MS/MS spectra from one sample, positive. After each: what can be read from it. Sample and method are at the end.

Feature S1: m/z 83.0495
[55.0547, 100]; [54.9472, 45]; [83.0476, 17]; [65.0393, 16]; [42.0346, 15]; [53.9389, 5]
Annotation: Assigned ions: 65.0393 C5H5+, 55.0547 C4H7+. C5H7O+; most likely C5H6O as [M+H]+. No structure assigned.
Ranked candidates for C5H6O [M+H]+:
- 0.14 Cyclopentenone, O=C1C=CCC1
- 0.04 3,4-dimethyl-2-oxabicyclo[1.1.0]but-1(4)-ene, CC1=C2OC12C
- 0.03 1-ethenyl-2-oxabicyclo[1.1.0]butane, C=CC12CC1O2
- 0.79 none of these

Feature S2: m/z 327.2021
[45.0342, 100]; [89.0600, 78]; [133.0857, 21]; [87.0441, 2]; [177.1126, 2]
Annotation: Fragment formulas: 89.0600 C4H9O2+, 45.0342 C2H5O+. [M+H]+ of C14H30O8: heptaethylene glycol, OCCOCCOCCOCCOCCOCCOCCO.
Ranked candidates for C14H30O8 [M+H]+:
- 0.92 heptaethylene glycol, OCCOCCOCCOCCOCCOCCOCCO
- 0.08 none of these

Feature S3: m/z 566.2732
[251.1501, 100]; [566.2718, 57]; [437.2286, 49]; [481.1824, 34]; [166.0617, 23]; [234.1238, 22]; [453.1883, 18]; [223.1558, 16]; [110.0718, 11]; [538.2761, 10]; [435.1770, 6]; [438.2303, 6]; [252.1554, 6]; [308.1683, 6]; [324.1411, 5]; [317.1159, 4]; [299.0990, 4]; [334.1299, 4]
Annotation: Peaks explained: 481.1824 C23H25N6O6+, 437.2286 C23H29N6O3+, 251.1501 C12H19N4O2+. C28H36N7O6+; most likely C28H35N7O6 as [M+H]+. No structure assigned. Class: Carboxylic acids and derivatives.

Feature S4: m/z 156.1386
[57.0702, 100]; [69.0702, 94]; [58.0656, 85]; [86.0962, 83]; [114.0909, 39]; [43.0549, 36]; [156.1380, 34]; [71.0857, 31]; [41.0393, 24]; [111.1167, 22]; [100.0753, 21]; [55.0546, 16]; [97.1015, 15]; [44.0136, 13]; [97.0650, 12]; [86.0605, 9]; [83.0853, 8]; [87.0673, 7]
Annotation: Main product ions: 69.0702 C5H9+, 58.0656 C3H8N+, 57.0702 C4H9+. C9H18NO+; most likely C9H17NO as [M+H]+. No structure assigned.

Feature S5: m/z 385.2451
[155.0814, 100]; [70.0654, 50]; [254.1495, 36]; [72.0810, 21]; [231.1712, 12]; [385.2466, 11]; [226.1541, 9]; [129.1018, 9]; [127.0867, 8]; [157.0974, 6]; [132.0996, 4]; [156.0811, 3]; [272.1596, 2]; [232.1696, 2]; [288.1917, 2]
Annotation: Main product ions: 155.0814 C7H11N2O2+, 70.0654 C4H8N+. C18H33N4O5+; most likely C18H32N4O5 as [M+H]+. No structure assigned. Class: Polypeptides.
Ranked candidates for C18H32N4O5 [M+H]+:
- 0.10 CC(C)CC(NC(=O)C(NC(=O)CNC(=O)C1CCCN1)C(C)C)C(=O)O (in silico)
- 0.07 CCC(C)C(NC(=O)C(NC(=O)CNC(=O)C1CCCN1)C(C)C)C(=O)O (in silico)
- 0.83 none of these

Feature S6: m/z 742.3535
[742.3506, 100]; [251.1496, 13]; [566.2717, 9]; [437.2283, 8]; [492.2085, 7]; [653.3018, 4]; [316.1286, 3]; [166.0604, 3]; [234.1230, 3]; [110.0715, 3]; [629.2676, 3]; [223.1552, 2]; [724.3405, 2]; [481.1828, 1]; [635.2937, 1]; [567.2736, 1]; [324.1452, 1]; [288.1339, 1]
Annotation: Assigned ions: 653.3018 C31H41N8O8+, 629.2676 C28H37N8O9+, 316.1286 C16H18N3O4+, 234.1230 C12H16N3O2+, 166.0604 C7H8N3O2+, 110.0715 C5H8N3+. C34H48N9O10+; most likely C34H47N9O10 as [M+H]+. No structure assigned.

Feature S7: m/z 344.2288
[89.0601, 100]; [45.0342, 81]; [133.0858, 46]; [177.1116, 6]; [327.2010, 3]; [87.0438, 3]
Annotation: Main product ions: 133.0858 C6H13O3+, 89.0601 C4H9O2+, 45.0342 C2H5O+. [M+NH4]+ of C14H30O8: heptaethylene glycol, OCCOCCOCCOCCOCCOCCOCCO. Class: Organooxygen compounds.
Ranked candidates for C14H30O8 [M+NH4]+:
- 0.96 heptaethylene glycol, OCCOCCOCCOCCOCCOCCOCCO
- 0.04 none of these

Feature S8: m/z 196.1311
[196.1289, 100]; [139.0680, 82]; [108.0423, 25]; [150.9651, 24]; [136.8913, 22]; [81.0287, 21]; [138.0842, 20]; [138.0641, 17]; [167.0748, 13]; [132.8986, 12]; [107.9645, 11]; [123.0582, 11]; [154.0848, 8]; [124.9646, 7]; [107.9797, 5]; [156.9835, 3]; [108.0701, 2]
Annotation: No annotation.

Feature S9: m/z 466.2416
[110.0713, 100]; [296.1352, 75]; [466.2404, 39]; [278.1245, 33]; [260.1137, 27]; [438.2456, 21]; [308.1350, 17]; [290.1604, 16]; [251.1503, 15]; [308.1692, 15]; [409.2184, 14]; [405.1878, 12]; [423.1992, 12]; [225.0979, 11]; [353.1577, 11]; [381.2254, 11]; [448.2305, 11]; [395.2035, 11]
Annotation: Assigned ions: 296.1352 C12H18N5O4+, 278.1245 C12H16N5O3+, 260.1137 C12H14N5O2+, 110.0713 C5H8N3+. C20H32N7O6+; most likely C20H31N7O6 as [M+H]+. No structure assigned. Class: Carboxylic acids and derivatives.

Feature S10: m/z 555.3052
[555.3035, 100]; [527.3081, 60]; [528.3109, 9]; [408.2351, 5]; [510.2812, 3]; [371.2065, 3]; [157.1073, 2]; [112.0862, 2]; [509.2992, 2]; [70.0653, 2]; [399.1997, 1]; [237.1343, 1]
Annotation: C27H39N8O5+; most likely C27H38N8O5 as [M+H]+. No structure assigned. Class: Carboxylic acids and derivatives.
Ranked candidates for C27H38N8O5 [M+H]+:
- 0.07 N=C(N)NCCCC1NC(=O)C(Cc2ccccc2)NC(=O)CNC(=O)C2CCCN2C(=O)C2CCCN2C1=O (in silico)
- 0.05 N=C(N)NCCCC1NC(=O)C2CCCN2C(=O)C(Cc2ccccc2)NC(=O)CNC(=O)C2CCCN2C1=O (in silico)
- 0.03 N=C(N)NCCCC1NC(=O)C2CCCN2C(=O)CNC(=O)C2CCCN2C(=O)C(Cc2ccccc2)NC1=O (in silico)
- 0.85 none of these

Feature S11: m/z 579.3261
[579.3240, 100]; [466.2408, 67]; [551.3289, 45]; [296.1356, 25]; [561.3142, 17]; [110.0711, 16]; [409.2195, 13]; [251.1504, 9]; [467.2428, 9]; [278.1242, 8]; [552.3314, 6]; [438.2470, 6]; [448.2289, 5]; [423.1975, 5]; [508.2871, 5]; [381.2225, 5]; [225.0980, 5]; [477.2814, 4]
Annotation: Fragments: 561.3142 C26H41N8O6+, 551.3289 C25H43N8O6+, 466.2408 C20H32N7O6+, 409.2195 C18H29N6O5+, 296.1356 C12H18N5O4+, 110.0711 C5H8N3+. C26H43N8O7+; most likely C26H42N8O7 as [M+H]+. No structure assigned.

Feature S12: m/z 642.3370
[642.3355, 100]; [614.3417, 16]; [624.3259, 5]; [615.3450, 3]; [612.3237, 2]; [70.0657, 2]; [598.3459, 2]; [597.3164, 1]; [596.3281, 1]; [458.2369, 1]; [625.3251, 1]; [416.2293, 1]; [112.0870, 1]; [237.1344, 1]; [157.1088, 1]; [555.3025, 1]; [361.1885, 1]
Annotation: Assigned ions: 624.3259 C36H40F2N7O+, 614.3417 C35H42F2N7O+, 612.3237 C35H40F2N7O+, 598.3459 C35H42F2N7+, 597.3164 C35H39F2N6O+, 70.0657 C4H8N+. Level 4: C36H41F2N7O2 | [M+H]+.

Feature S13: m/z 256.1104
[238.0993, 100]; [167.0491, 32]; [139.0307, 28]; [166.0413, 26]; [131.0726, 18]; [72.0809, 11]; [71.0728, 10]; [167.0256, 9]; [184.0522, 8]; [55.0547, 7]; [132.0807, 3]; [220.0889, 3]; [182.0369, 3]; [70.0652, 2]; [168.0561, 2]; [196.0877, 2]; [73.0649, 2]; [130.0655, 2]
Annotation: Losses: H2O (water) to 238.0993. Putatively Radafaxine (C13H18ClNO2, [M+H]+): CC1(C)COC(O)(c2cccc(Cl)c2)C(C)N1. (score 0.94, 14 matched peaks).

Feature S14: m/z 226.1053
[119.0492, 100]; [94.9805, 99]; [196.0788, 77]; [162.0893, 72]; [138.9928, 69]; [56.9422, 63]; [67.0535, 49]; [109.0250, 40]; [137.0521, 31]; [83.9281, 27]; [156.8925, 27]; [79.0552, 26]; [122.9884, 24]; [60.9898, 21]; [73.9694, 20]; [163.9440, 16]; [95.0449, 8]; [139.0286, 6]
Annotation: No annotation.

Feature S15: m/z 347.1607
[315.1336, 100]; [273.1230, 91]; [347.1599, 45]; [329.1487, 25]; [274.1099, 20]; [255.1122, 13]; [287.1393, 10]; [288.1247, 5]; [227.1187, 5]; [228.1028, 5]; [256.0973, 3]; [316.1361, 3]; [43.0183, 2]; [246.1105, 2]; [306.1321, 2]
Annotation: Assigned ions: 329.1487 C18H21N2O4+, 315.1336 C17H19N2O4+, 273.1230 C15H17N2O3+, 255.1122 C15H15N2O2+. Composition C18H23N2O5+; not identified further.

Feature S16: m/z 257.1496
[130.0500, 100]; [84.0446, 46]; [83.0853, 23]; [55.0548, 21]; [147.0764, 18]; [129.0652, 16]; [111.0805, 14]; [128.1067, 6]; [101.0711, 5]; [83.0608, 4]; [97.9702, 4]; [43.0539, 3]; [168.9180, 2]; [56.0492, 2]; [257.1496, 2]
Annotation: Assigned ions: 130.0500 C5H8NO3+, 84.0446 C4H6NO+. C12H21N2O4+; most likely C12H20N2O4 as [M+H]+. No structure assigned.
Ranked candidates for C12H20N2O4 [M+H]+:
- 0.17 N(2)-[(2E)-3-methylhex-2-enoyl]-glutamine, CCCC(C)=CC(=O)NC(CCC(N)=O)C(=O)O
- 0.06 5-amino-2-(hept-2-enoylamino)-5-oxopentanoic acid, CCCCC=CC(=O)NC(CCC(N)=O)C(=O)O (in silico)
- 0.77 none of these

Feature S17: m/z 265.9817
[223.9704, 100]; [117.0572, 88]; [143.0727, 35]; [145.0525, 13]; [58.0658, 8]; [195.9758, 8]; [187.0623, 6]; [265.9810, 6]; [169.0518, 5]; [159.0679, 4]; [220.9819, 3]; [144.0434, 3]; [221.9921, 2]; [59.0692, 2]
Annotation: Assigned ions: 223.9704 C9H7BrNO+, 195.9758 C8H7BrN+. Ion formula probably C11H9BrNO2+.

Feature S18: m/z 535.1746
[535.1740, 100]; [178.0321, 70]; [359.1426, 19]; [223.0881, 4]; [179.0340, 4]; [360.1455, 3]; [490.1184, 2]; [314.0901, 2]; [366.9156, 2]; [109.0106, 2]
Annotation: Assigned ions: 359.1426 C19H23N2O3S+, 178.0321 C9H8NOS+. C25H31N2O9S+; most likely C25H30N2O9S as [M+H]+. No structure assigned.
Ranked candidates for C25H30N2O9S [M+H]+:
- 0.16 CN(C)CCN1C(=O)C(OC2OC(C(=O)O)C(O)C(O)C2O)C(c2ccc(O)cc2)Sc2ccccc21 (in silico)
- 0.84 none of these

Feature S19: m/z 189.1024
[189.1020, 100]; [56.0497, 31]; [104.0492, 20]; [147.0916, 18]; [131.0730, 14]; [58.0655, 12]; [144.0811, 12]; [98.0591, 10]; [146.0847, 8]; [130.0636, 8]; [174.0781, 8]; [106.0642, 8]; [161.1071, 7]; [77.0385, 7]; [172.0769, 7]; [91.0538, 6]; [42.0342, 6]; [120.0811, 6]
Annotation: Formula C11H12N2O, ion [M+H]+. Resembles Antipyrine (Cc1cc(=O)n(-c2ccccc2)n1C) but not peak for peak; possibly an isomer.

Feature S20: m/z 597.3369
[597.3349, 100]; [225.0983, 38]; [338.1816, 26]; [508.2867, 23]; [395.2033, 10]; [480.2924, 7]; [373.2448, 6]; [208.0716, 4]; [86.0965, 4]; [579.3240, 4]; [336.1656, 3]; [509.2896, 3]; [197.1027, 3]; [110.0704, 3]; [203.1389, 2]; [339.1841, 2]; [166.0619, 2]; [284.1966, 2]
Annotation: Peaks explained: 508.2867 C23H38N7O6+, 480.2924 C22H38N7O5+, 395.2033 C17H27N6O5+, 225.0983 C9H13N4O3+, 208.0716 C9H10N3O3+, 86.0965 C5H12N+. C26H45N8O8+; most likely C26H44N8O8 as [M+H]+. No structure assigned. Class: Polypeptides.

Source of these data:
Sample origin: Homo sapiens
Acquired on: 6545 Q-TOF LC/MS
Sample metadata: dose: 30 uL injection
Study: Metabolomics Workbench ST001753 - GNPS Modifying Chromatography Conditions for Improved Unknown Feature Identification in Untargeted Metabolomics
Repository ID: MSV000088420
